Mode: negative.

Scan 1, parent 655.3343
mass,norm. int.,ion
59.0140,26,C2H3O2-
61.9883,13,
69.0344,6,C4H5O-
71.0139,24,C3H3O2-
85.0296,9,C4H5O2-
87.0088,7,C3H3O3-
89.0245,14,C3H5O3-
97.0298,7,C5H5O2-
101.0245,22,C4H5O3-
109.0659,35,C7H9O-
113.0246,12,C5H5O3-
125.0973,10,C8H13O-
135.0816,5,C9H11O-
163.1133,14,C11H15O-
183.1389,8,C11H19O2-
185.1179,17,C10H17O3-
197.1184,10,C11H17O3-
207.1030,64,C12H15O3-
211.1341,100,C12H19O3-
212.1376,11,
225.1134,34,C12H17O4-
235.0825,12,C9H15O7-
253.0926,13,
339.2331,12,C23H31O2-
357.2422,6,
373.2386,14,C23H33O4-
383.2240,26,C24H31O4-
391.2488,9,C23H35O5-
401.2338,40,C24H33O5-
419.2438,18,C24H35O6-
443.1911,6,
461.2013,11,
619.3103,6,
637.3227,100,C33H49O12- loss of H2O
638.3304,18,C33H50O12-•
655.3297,39,C33H51O13- (precursor)
-> Best ion formula, uncertain: C33H51O13-. Collision energy 27.5.

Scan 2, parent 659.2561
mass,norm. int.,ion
59.0138,100,C2H3O2-
61.9883,25,
71.0139,61,C3H3O2-
83.0503,14,C5H7O-
85.0296,40,C4H5O2-
88.9883,26,C2HO4-
89.0247,26,C3H5O3-
97.0295,20,C5H5O2-
97.0659,17,C6H9O-
101.0245,29,C4H5O3-
113.0246,91,C5H5O3-
133.0296,69,C8H5O2-
134.0378,40,C8H6O2-•
135.0457,23,C8H7O2-
135.0818,24,C9H11O-
143.0715,14,C7H11O3-
161.0457,24,C6H9O5-
171.1027,84,C9H15O3-
177.0196,40,C9H5O4-
178.0273,17,C9H6O4-•
179.0715,35,C10H11O3-
181.0871,16,C10H13O3-
191.0355,19,C10H7O4-
197.1183,49,C11H17O3-
207.1027,19,C12H15O3-
209.1190,33,C12H17O3-
220.0376,59,C11H8O5-•
225.1133,47,C12H17O4-
227.1290,30,C12H19O4-
250.0486,37,C12H10O6-•
253.0926,35,C9H17O8-
275.0924,24,C15H15O5-
307.1189,27,C16H19O6-
317.1034,49,C17H17O6-
347.1143,49,C18H19O7-
641.2845,17,
-> Level 4: C30H43O16-. Collision energy 27.5.

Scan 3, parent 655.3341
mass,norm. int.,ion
59.0139,27,C2H3O2-
61.9882,13,
71.0139,19,C3H3O2-
85.0295,12,C4H5O2-
89.0244,11,C3H5O3-
97.0296,9,C5H5O2-
101.0247,15,C4H5O3-
109.0659,31,C7H9O-
113.0246,13,C5H5O3-
135.0815,10,C9H11O-
163.1133,17,C11H15O-
171.1026,7,C9H15O3-
179.0715,7,C10H11O3-
183.1389,8,C11H19O2-
185.1182,17,C10H17O3-
197.1180,11,C11H17O3-
207.1030,74,C12H15O3-
209.1184,7,C12H17O3-
211.1342,100,C12H19O3-
221.1185,10,C13H17O3-
225.1133,36,C12H17O4-
235.0815,9,
253.0938,14,C9H17O8-
339.2335,8,C23H31O2-
357.2429,7,
373.2372,11,
383.2233,27,C24H31O4-
391.2499,9,C23H35O5-
401.2338,51,C24H33O5-
419.2439,19,C24H35O6-
461.2007,8,
609.3296,10,C32H49O11- loss of CH2O2
619.3109,13,
637.3231,99,C33H49O12- loss of H2O
638.3292,17,
655.3269,31,
-> Best ion formula, uncertain: C33H51O13-. Collision energy 27.5.

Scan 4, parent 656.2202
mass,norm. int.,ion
59.0138,1,
113.0245,1,
119.0503,1,
121.0301,1,
133.0298,1,
134.0375,40,C8H6O2-•
135.0414,1,
137.0245,8,C7H5O3-
139.0405,2,
149.0609,15,C9H9O2-
150.0321,1,
178.0273,27,C9H6O4-•
193.0507,100,C10H9O4-
194.0542,6,
355.1038,10,C16H19O9-
-> Level 4: C29H39NO16 | [M-H]-. Collision energy 27.5.

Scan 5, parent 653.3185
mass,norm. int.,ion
59.0138,20,C2H3O2-
61.9883,4,
69.0346,6,C4H5O-
71.0138,12,C3H3O2-
81.0347,3,
83.0505,5,C5H7O-
85.0295,3,
89.0245,6,C3H5O3-
97.0297,11,C5H5O2-
101.0243,9,C4H5O3-
109.0660,45,C7H9O-
113.0247,6,C5H5O3-
125.0969,5,C8H13O-
135.0815,5,C9H11O-
142.0272,3,
163.1131,26,C11H15O-
165.1288,5,C11H17O-
181.1237,8,C11H17O2-
185.1182,8,C10H17O3-
191.1076,6,C12H15O2-
207.1027,100,C12H15O3-
208.1060,5,
209.1184,63,C12H17O3-
225.1134,52,C12H17O4-
235.0815,4,
253.0926,12,
381.2079,11,C24H29O4-
399.2188,17,C24H31O5-
400.2203,3,
417.2271,10,
443.1915,4,
461.2029,20,C21H33O11-
617.2990,5,C33H45O11- loss of 2 H2O
635.3075,28,C33H47O12- loss of H2O
636.3088,6,
653.3183,36,C33H49O13- (precursor)
-> Likely formula C33H50O13 ([M-H]-, ion C33H49O13-). Collision energy 27.5.

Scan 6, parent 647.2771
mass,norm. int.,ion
58.0059,2,
59.0139,36,C2H3O2-
61.9883,14,
71.0138,24,C3H3O2-
72.9929,3,
78.9122,2,
85.0295,5,C4H5O2-
89.0245,26,C3H5O3-
101.0244,16,C4H5O3-
113.0246,10,C5H5O3-
119.0354,12,C4H7O4-
119.0503,2,
143.0356,2,
145.0296,5,C9H5O2-
166.0101,2,
197.0090,2,
323.1349,100,C13H23O9-
323.1739,5,
324.1380,6,
-> Ion formula C26H47O18-; adduct and structure open. Collision energy 27.5.

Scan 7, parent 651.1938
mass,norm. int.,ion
59.0138,13,C2H3O2-
71.0137,13,C3H3O2-
85.0296,6,C4H5O2-
89.0246,10,C3H5O3-
93.0346,19,C6H5O-
101.0244,12,C4H5O3-
113.0246,10,C5H5O3-
117.0346,15,C8H5O-
119.0505,75,C8H7O-
133.0659,16,C9H9O-
143.0506,9,C10H7O-
145.0297,69,C9H5O2-
146.0329,6,
159.0454,14,C10H7O2-
161.0610,22,C10H9O2-
163.0404,49,C9H7O3-
187.0403,46,C11H7O3-
205.0500,23,
211.0767,58,C14H11O2-
223.0764,35,C15H11O2-
235.0599,17,
237.0928,12,C16H13O2-
265.0717,22,C13H13O6-
265.0910,10,
283.0967,15,
309.0784,13,C18H13O5-
325.0919,22,
327.0877,100,C18H15O6-
327.1262,5,
328.0905,11,
369.0984,22,C20H17O7-
399.1095,18,C21H19O8-
400.1131,6,
429.1199,21,C22H21O9-
489.1399,10,C24H25O11-
621.2516,8,
-> Ion formula C30H35O16-; adduct and structure open. Collision energy 27.5.

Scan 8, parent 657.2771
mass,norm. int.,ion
59.0138,11,C2H3O2-
61.9883,2,
69.0346,3,C4H5O-
71.0139,8,C3H3O2-
71.0503,2,C4H7O-
81.0346,3,C5H5O-
85.0296,3,C4H5O2-
88.9882,3,C2HO4-
89.0243,3,C3H5O3-
95.0505,4,C6H7O-
97.0295,3,C5H5O2-
97.0660,5,C6H9O-
101.0244,4,C4H5O3-
109.0659,8,C7H9O-
113.0244,3,C5H5O3-
123.0452,2,C7H7O2-
123.0817,8,C8H11O-
125.0973,4,C8H13O-
133.0658,5,C9H9O-
135.0817,10,C9H11O-
151.0764,5,C9H11O2-
153.0925,2,C9H13O2-
161.0973,3,C11H13O-
163.1128,3,C11H15O-
169.0873,10,C9H13O3-
179.0711,5,C10H11O3-
179.1075,5,C11H15O2-
197.0827,3,C10H13O4-
197.1184,49,C11H17O3-
198.1218,3,
207.1026,12,C12H15O3-
225.1132,7,C12H17O4-
241.1091,5,C12H17O5-
253.0923,4,
477.1989,6,C21H33O12-
657.2780,100,C31H45O15- (precursor)
-> Likely formula C31H46O15 ([M-H]-, ion C31H45O15-). Collision energy 27.5.

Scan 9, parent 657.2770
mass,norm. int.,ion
57.0345,2,
59.0138,10,C2H3O2-
69.0345,3,C4H5O-
71.0140,6,C3H3O2-
71.0502,3,C4H7O-
81.0347,3,C5H5O-
83.0504,2,C5H7O-
89.0245,4,C3H5O3-
95.0504,5,C6H7O-
97.0296,3,C5H5O2-
97.0660,6,C6H9O-
101.0247,3,C4H5O3-
109.0661,10,C7H9O-
121.0661,2,
123.0455,2,
123.0817,9,C8H11O-
125.0973,4,C8H13O-
133.0659,5,C9H9O-
135.0817,11,C9H11O-
151.0765,6,C9H11O2-
153.0924,2,C9H13O2-
161.0973,3,C11H13O-
163.1129,5,C11H15O-
169.0871,16,C9H13O3-
179.0709,4,C10H11O3-
179.1084,5,C11H15O2-
197.0817,2,C10H13O4-
197.1184,53,C11H17O3-
198.1221,2,
207.1028,16,C12H15O3-
225.1135,7,C12H17O4-
241.1089,5,C12H17O5-
253.0938,4,C9H17O8-
477.1974,6,C21H33O12-
613.2856,2,
657.2764,100,C31H45O15- (precursor)
-> Likely formula C31H46O15 ([M-H]-, ion C31H45O15-). Collision energy 27.5.

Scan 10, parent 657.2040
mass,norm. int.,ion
59.0137,3,
67.0188,2,
71.0138,3,
85.0296,1,
89.0245,2,
95.0138,2,
99.0090,2,
101.0247,2,
108.0219,45,C6H4O2-•
111.0089,1,
113.0241,1,
119.0504,1,
123.0091,2,
123.0454,19,C7H7O2-
131.0715,2,
135.0456,1,
149.0244,2,
150.0324,8,
151.0392,1,
152.0117,91,C7H4O4-•
153.0148,4,
163.0403,1,
165.0558,15,C9H9O3-
166.0272,2,
167.0352,100,C8H7O4-
168.0383,4,
195.0664,3,
244.0748,1,
259.0979,2,
293.1245,4,
315.0903,1,
363.1059,1,
489.1613,10,C21H29O13-
657.2041,54,C29H37O17- (precursor)
-> Likely formula C29H38O17 ([M-H]-, ion C29H37O17-). Collision energy 27.5.

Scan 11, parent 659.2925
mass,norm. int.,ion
57.0346,5,C3H5O-
59.0139,18,C2H3O2-
61.9883,5,
71.0138,10,C3H3O2-
71.0503,3,C4H7O-
81.0347,4,C5H5O-
83.0503,8,C5H7O-
85.0293,5,C4H5O2-
88.9881,9,C2HO4-
89.0245,7,C3H5O3-
95.0503,9,C6H7O-
97.0659,8,C6H9O-
99.0088,3,C4H3O3-
101.0244,9,C4H5O3-
109.0659,4,C7H9O-
113.0246,8,C5H5O3-
123.0817,18,C8H11O-
125.0974,4,C8H13O-
133.0296,4,C8H5O2-
133.0661,4,C9H9O-
135.0818,3,C9H11O-
143.0716,3,C7H11O3-
151.0767,11,C9H11O2-
161.0460,4,C6H9O5-
163.1125,5,C11H15O-
169.0871,30,C9H13O3-
171.1030,7,C9H15O3-
197.1189,6,C11H17O3-
207.1021,7,
209.1185,67,C12H17O3-
210.1217,3,
225.1128,6,
227.1291,10,C12H19O4-
253.0942,8,C9H17O8-
641.2849,3,C31H45O14- loss of H2O
659.2917,100,C31H47O15- (precursor)
-> Best formula C31H48O15 as [M-H]-; not identified further. Collision energy 27.5.

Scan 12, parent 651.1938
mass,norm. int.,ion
59.0139,18,C2H3O2-
71.0139,17,C3H3O2-
89.0245,15,C3H5O3-
93.0348,24,C6H5O-
101.0245,11,C4H5O3-
113.0242,13,C5H5O3-
117.0345,13,C8H5O-
119.0505,80,C8H7O-
133.0661,14,C9H9O-
137.0244,11,C7H5O3-
143.0503,9,C10H7O-
145.0297,57,C9H5O2-
159.0454,8,C10H7O2-
161.0608,20,C10H9O2-
163.0403,63,C9H7O3-
179.0559,10,C6H11O6-
187.0405,23,C11H7O3-
205.0506,24,C11H9O4-
210.0681,6,
211.0766,76,C14H11O2-
212.0790,8,
223.0767,28,C15H11O2-
235.0604,16,
237.0927,11,C16H13O2-
265.0705,14,
265.0890,11,
283.0979,12,C17H15O4-
309.0773,8,C18H13O5-
325.0968,9,
327.0875,100,C18H15O6-
328.0894,6,
369.0973,29,
399.1092,25,C21H19O8-
425.1458,10,C20H25O10-
429.1177,19,
489.1418,12,C24H25O11-
-> Likely formula C30H36O16 ([M-H]-, ion C30H35O16-). Collision energy 27.5.

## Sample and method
Source given for the study: Lygodium japonicum
Instrument: Q Exactive
Study: Reference metabolome of Lygodium japonicum, several tissues, redundant spectra removed
